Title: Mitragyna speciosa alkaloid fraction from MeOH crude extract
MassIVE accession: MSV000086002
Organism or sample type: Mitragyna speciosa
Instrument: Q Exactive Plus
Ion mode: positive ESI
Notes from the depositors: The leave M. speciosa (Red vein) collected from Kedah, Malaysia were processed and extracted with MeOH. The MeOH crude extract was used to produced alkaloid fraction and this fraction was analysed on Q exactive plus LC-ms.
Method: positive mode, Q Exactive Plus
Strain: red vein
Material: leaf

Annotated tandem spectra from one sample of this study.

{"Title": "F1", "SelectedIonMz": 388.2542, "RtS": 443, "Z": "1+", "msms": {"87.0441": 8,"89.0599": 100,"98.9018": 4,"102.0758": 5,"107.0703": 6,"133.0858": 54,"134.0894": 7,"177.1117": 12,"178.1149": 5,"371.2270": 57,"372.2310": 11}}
C16H34O9, seen as [M+NH4]+; assigned to Octaethylene glycol, OCCOCCOCCOCCOCCOCCOCCOCCO. Class: Organooxygen compounds. Confidence 0.90.
Structure candidates for C16H34O9 [M+NH4]+, most likely first: Octaethylene glycol, OCCOCCOCCOCCOCCOCCOCCOCCO 0.90; none of these 0.10
Peaks: m/z 87.0441 C4H7O2+; m/z 89.0599 C4H9O2+ (*CCOCCO); m/z 107.0703 C4H11O3+ (*OCCOCCO); m/z 133.0858 C6H13O3+ (*CCOCCOCCO); m/z 177.1117 C8H17O4+ (*CCOCCOCCOCCO); m/z 371.2270 C16H35O9+ (NH3 lost)

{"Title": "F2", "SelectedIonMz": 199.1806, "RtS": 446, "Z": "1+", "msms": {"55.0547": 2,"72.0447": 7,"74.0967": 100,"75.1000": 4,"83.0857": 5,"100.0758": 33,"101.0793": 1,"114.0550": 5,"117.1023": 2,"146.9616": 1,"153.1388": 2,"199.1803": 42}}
Ion C11H23N2O+, likely [M+H]+ of C11H22N2O; structure open. Class: Organic carbonic acids and derivatives. Confidence 0.95.
Structure candidates for C11H22N2O [M+H]+, most likely first: 3-cyclohexyl-1,1-diethylurea, CCN(CC)C(=O)NC1CCCCC1 0.20; none of these 0.80
Peaks: m/z 72.0447 C3H6NO+; m/z 74.0967 C4H12N+; m/z 83.0857 C6H11+; m/z 100.0758 C5H10NO+ (C6H13N lost); m/z 199.1803 precursor

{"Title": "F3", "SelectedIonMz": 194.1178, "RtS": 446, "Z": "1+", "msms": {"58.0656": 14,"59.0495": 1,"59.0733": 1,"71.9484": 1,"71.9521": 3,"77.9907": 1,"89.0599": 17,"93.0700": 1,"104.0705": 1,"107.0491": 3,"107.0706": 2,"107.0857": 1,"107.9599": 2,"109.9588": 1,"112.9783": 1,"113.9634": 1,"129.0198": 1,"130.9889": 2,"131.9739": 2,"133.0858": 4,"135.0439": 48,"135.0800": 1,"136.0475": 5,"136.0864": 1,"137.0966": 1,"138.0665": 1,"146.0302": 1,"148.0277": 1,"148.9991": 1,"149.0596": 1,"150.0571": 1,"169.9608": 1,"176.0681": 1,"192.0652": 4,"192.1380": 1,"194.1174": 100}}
The ion is C11H16NO2+. Confidence 1.00.
Structure candidates for C11H16NO2 [M]+, most likely first: (4-carboxyphenyl)methyl-trimethylazanium, C[N+](C)(C)Cc1ccc(C(=O)O)cc1 0.15; none of these 0.85
Peaks: m/z 58.0656 C3H8N+; m/z 107.0491 C7H7O+ (C4H9NO lost); m/z 135.0439 C8H7O2+ (C3H9N lost); m/z 194.1174 precursor

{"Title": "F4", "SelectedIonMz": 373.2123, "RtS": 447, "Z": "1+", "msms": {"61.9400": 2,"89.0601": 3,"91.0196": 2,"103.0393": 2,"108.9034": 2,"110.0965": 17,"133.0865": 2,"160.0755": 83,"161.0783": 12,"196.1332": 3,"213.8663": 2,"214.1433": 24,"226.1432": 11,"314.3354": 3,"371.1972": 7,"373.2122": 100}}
Ion C21H29N2O4+, likely [M+H]+ of C21H28N2O4; structure open. Class: Corynanthean-type alkaloids. Confidence 0.99.
Peaks: m/z 110.0965 C7H12N+; m/z 160.0755 C10H10NO+; m/z 214.1433 C11H20NO3+; m/z 226.1432 C12H20NO3+; m/z 373.2122 precursor

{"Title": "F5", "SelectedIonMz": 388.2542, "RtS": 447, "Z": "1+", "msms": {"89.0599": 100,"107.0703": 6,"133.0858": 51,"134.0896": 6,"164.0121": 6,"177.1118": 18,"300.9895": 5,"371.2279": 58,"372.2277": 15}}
C16H34O9, seen as [M+NH4]+; assigned to Octaethylene glycol, OCCOCCOCCOCCOCCOCCOCCOCCO. Class: Organooxygen compounds. Confidence 0.90.
Structure candidates for C16H34O9 [M+NH4]+, most likely first: Octaethylene glycol, OCCOCCOCCOCCOCCOCCOCCOCCO 0.90; none of these 0.10
Peaks: m/z 89.0599 C4H9O2+ (*CCOCCO); m/z 107.0703 C4H11O3+ (*OCCOCCO); m/z 133.0858 C6H13O3+ (*CCOCCOCCO); m/z 177.1118 C8H17O4+ (*CCOCCOCCOCCO); m/z 371.2279 C16H35O9+ (NH3 lost)

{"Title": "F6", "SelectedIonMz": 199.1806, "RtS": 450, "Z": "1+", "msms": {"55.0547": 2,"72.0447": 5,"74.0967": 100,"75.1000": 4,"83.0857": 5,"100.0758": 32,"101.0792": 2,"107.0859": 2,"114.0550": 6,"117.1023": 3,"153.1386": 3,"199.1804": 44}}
Ion C11H23N2O+, likely [M+H]+ of C11H22N2O; structure open. Confidence 0.95.
Structure candidates for C11H22N2O [M+H]+, most likely first: 3-cyclohexyl-1,1-diethylurea, CCN(CC)C(=O)NC1CCCCC1 0.20; none of these 0.80
Peaks: m/z 72.0447 C3H6NO+; m/z 74.0967 C4H12N+; m/z 83.0857 C6H11+; m/z 100.0758 C5H10NO+ (C6H13N lost); m/z 199.1804 precursor

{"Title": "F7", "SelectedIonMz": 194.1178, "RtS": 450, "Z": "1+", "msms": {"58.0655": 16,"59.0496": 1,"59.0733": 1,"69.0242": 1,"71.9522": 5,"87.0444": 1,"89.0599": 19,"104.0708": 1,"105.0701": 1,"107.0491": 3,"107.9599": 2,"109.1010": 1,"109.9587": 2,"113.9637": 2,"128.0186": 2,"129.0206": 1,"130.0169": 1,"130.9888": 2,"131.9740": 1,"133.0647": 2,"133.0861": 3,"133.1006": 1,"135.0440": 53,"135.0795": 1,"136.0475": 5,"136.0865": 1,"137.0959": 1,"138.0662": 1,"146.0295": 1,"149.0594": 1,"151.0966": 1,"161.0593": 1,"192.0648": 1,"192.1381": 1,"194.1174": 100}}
The ion is C11H16NO2+. Confidence 1.00.
Structure candidates for C11H16NO2 [M]+, most likely first: (4-carboxyphenyl)methyl-trimethylazanium, C[N+](C)(C)Cc1ccc(C(=O)O)cc1 0.15; none of these 0.85
Peaks: m/z 58.0655 C3H8N+; m/z 107.0491 C7H7O+ (C4H9NO lost); m/z 135.0440 C8H7O2+ (C3H9N lost); m/z 194.1174 precursor

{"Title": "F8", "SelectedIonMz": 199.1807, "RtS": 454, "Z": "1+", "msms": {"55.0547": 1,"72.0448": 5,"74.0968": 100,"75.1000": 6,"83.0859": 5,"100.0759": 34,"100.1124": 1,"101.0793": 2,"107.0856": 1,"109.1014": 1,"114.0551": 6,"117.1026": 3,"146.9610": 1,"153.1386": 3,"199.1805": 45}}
Ion C11H23N2O+, likely [M+H]+ of C11H22N2O; structure open. Confidence 0.95.
Structure candidates for C11H22N2O [M+H]+, most likely first: 3-cyclohexyl-1,1-diethylurea, CCN(CC)C(=O)NC1CCCCC1 0.20; none of these 0.80
Peaks: m/z 72.0448 C3H6NO+; m/z 74.0968 C4H12N+; m/z 83.0859 C6H11+; m/z 100.0759 C5H10NO+ (C6H13N lost); m/z 199.1805 precursor

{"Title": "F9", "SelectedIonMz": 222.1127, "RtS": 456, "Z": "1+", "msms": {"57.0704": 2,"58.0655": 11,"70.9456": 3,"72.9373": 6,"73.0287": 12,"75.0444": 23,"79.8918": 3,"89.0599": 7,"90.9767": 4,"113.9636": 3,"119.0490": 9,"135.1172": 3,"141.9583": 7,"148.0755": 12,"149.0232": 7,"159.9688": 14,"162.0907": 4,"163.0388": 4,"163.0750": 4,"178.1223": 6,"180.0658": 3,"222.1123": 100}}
The ion is C12H16NO3+. Confidence 0.98.
Peaks: m/z 57.0704 C4H9+; m/z 58.0655 C3H8N+; m/z 73.0287 C3H5O2+; m/z 75.0444 C3H7O2+; m/z 119.0490 C8H7O+; m/z 135.1172 C10H15+ (C2HNO3 lost); m/z 148.0755 C9H10NO+ (C3H6O2 lost); m/z 149.0232 C8H5O3+ (C4H11N lost); m/z 162.0907 C10H12NO+ (C2H4O2 lost); m/z 163.0388 C9H7O3+ (C3H9N lost); m/z 163.0750 C10H11O2+ (C2H5NO lost); m/z 178.1223 C11H16NO+ (CO2 lost); m/z 180.0658 C9H10NO3+ (C3H6 lost); m/z 222.1123 precursor

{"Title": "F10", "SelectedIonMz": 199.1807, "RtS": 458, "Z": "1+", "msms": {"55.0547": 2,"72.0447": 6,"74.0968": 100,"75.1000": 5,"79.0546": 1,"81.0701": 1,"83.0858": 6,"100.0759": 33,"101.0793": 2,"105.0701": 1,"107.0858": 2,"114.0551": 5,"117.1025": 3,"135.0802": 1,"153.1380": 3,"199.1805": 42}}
Ion C11H23N2O+, likely [M+H]+ of C11H22N2O; structure open. Confidence 0.95.
Structure candidates for C11H22N2O [M+H]+, most likely first: 3-cyclohexyl-1,1-diethylurea, CCN(CC)C(=O)NC1CCCCC1 0.20; none of these 0.80
Peaks: m/z 72.0447 C3H6NO+; m/z 74.0968 C4H12N+; m/z 83.0858 C6H11+; m/z 100.0759 C5H10NO+ (C6H13N lost); m/z 199.1805 precursor

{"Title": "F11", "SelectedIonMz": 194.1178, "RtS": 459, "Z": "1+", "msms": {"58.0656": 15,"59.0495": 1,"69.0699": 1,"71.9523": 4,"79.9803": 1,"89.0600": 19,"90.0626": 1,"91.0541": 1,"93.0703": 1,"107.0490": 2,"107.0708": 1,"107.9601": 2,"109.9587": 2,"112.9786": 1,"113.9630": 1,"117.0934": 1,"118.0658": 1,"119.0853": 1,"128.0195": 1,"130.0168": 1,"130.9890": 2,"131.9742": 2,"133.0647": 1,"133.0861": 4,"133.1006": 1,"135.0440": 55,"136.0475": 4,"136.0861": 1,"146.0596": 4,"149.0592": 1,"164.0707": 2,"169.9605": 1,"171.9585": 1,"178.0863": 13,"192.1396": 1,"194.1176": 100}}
The ion is C11H16NO2+. Confidence 1.00.
Structure candidates for C11H16NO2 [M]+, most likely first: (4-carboxyphenyl)methyl-trimethylazanium, C[N+](C)(C)Cc1ccc(C(=O)O)cc1 0.15; none of these 0.85
Peaks: m/z 58.0656 C3H8N+; m/z 107.0490 C7H7O+ (C4H9NO lost); m/z 135.0440 C8H7O2+ (C3H9N lost); m/z 146.0596 C9H8NO+ (C2H8O lost); m/z 164.0707 C9H10NO2+ (C2H6 lost); m/z 178.0863 C10H12NO2+ (CH4 lost); m/z 194.1176 precursor

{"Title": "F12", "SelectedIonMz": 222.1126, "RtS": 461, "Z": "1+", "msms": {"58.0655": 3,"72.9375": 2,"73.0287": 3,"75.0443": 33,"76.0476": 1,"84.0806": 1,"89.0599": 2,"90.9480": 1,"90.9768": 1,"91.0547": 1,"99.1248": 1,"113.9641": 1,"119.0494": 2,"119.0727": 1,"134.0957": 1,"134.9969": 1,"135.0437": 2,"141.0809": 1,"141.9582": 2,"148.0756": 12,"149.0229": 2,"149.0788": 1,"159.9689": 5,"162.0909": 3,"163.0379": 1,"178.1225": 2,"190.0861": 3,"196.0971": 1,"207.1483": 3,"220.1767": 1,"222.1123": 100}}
The ion is C12H16NO3+. Confidence 0.98.
Peaks: m/z 58.0655 C3H8N+; m/z 73.0287 C3H5O2+; m/z 75.0443 C3H7O2+; m/z 119.0494 C8H7O+; m/z 135.0437 C8H7O2+ (C4H9NO lost); m/z 148.0756 C9H10NO+ (C3H6O2 lost); m/z 149.0229 C8H5O3+ (C4H11N lost); m/z 162.0909 C10H12NO+ (C2H4O2 lost); m/z 178.1225 C11H16NO+ (CO2 lost); m/z 190.0861 C11H12NO2+ (CH4O lost); m/z 222.1123 precursor

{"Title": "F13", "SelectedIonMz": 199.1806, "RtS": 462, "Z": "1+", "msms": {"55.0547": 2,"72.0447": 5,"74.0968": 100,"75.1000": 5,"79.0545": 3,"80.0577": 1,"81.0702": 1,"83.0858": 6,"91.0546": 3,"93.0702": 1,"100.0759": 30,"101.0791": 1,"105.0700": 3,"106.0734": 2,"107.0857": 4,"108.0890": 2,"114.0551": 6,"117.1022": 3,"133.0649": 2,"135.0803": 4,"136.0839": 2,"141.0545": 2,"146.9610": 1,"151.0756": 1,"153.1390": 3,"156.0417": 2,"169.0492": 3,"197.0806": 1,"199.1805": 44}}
Ion C11H23N2O+, likely [M+H]+ of C11H22N2O; structure open. Class: Organic carbonic acids and derivatives. Confidence 0.93.
Structure candidates for C11H22N2O [M+H]+, most likely first: 3-cyclohexyl-1,1-diethylurea, CCN(CC)C(=O)NC1CCCCC1 0.20; none of these 0.80
Peaks: m/z 72.0447 C3H6NO+; m/z 74.0968 C4H12N+; m/z 83.0858 C6H11+; m/z 100.0759 C5H10NO+ (C6H13N lost); m/z 199.1805 precursor

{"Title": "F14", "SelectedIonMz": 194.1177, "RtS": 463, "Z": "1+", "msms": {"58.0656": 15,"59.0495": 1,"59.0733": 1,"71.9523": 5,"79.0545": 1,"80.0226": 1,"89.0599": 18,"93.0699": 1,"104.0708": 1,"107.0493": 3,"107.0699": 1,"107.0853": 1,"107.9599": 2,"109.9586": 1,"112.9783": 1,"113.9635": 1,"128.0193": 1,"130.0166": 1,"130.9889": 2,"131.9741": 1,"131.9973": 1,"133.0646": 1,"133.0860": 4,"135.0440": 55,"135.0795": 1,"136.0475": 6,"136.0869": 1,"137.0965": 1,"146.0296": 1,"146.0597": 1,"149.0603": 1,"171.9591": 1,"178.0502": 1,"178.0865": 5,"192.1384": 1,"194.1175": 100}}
The ion is C11H16NO2+. Confidence 1.00.
Structure candidates for C11H16NO2 [M]+, most likely first: (4-carboxyphenyl)methyl-trimethylazanium, C[N+](C)(C)Cc1ccc(C(=O)O)cc1 0.15; none of these 0.85
Peaks: m/z 58.0656 C3H8N+; m/z 107.0493 C7H7O+ (C4H9NO lost); m/z 135.0440 C8H7O2+ (C3H9N lost); m/z 178.0865 C10H12NO2+ (CH4 lost); m/z 194.1175 precursor

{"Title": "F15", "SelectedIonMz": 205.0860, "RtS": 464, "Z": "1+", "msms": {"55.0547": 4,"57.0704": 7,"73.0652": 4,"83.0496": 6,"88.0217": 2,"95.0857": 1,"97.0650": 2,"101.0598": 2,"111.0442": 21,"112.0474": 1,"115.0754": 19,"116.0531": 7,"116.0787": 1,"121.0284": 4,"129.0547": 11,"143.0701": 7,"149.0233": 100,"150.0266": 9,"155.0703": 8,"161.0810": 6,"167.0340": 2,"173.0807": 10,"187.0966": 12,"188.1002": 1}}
C12H14O4, seen as [M+H-H2O]+; assigned to Monobutyl phthalate, CCCCOC(=O)c1ccccc1C(=O)O. Class: Benzene and substituted derivatives. Confidence 0.95.
Structure candidates for C12H14O4 [M+H-H2O]+, most likely first: Monobutyl phthalate, CCCCOC(=O)c1ccccc1C(=O)O 0.95; none of these 0.05
Peaks: m/z 57.0704 C4H9+ (*CCCC); m/z 73.0652 C4H9O+ (*OCCCC); m/z 83.0496 C5H7O+; m/z 111.0442 C6H7O2+ (C6H6O lost); m/z 129.0547 C6H9O3+ (C6H4 lost); m/z 149.0233 C8H5O3+ (*C(=O)c1ccccc1C(=O)O); m/z 155.0703 C8H11O3+ (C4H2 lost)

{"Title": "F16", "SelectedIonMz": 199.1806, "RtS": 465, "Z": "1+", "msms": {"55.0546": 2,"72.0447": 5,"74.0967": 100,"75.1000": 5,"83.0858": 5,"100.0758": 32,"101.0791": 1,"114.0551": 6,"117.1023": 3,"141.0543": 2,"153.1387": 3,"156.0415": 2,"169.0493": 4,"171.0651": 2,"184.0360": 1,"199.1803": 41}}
Ion C11H23N2O+, likely [M+H]+ of C11H22N2O; structure open. Class: Organic carbonic acids and derivatives. Confidence 0.94.
Structure candidates for C11H22N2O [M+H]+, most likely first: 3-cyclohexyl-1,1-diethylurea, CCN(CC)C(=O)NC1CCCCC1 0.20; none of these 0.80
Peaks: m/z 72.0447 C3H6NO+; m/z 74.0967 C4H12N+; m/z 83.0858 C6H11+; m/z 100.0758 C5H10NO+ (C6H13N lost); m/z 199.1803 precursor

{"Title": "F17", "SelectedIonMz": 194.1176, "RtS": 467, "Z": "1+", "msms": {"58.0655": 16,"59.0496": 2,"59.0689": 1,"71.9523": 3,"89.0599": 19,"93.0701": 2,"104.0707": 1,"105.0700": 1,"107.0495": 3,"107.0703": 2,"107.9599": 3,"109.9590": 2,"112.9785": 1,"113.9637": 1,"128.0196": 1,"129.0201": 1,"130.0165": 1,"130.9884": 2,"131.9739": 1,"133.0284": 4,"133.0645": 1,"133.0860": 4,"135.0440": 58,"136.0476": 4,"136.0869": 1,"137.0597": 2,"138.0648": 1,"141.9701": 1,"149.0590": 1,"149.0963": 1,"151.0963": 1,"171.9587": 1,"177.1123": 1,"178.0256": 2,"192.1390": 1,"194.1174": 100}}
The ion is C11H16NO2+. Confidence 1.00.
Structure candidates for C11H16NO2 [M]+, most likely first: (4-carboxyphenyl)methyl-trimethylazanium, C[N+](C)(C)Cc1ccc(C(=O)O)cc1 0.15; none of these 0.85
Peaks: m/z 58.0655 C3H8N+; m/z 107.0495 C7H7O+ (C4H9NO lost); m/z 135.0440 C8H7O2+ (C3H9N lost); m/z 194.1174 precursor

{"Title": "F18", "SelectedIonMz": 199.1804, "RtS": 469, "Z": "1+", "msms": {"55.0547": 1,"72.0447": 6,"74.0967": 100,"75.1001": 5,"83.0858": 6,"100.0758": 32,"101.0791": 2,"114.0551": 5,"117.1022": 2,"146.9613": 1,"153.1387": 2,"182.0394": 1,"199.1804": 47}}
Ion C11H23N2O+, likely [M+H]+ of C11H22N2O; structure open. Class: Organic carbonic acids and derivatives. Confidence 0.95.
Structure candidates for C11H22N2O [M+H]+, most likely first: 3-cyclohexyl-1,1-diethylurea, CCN(CC)C(=O)NC1CCCCC1 0.20; none of these 0.80
Peaks: m/z 72.0447 C3H6NO+; m/z 74.0967 C4H12N+; m/z 83.0858 C6H11+; m/z 100.0758 C5H10NO+ (C6H13N lost); m/z 199.1804 precursor
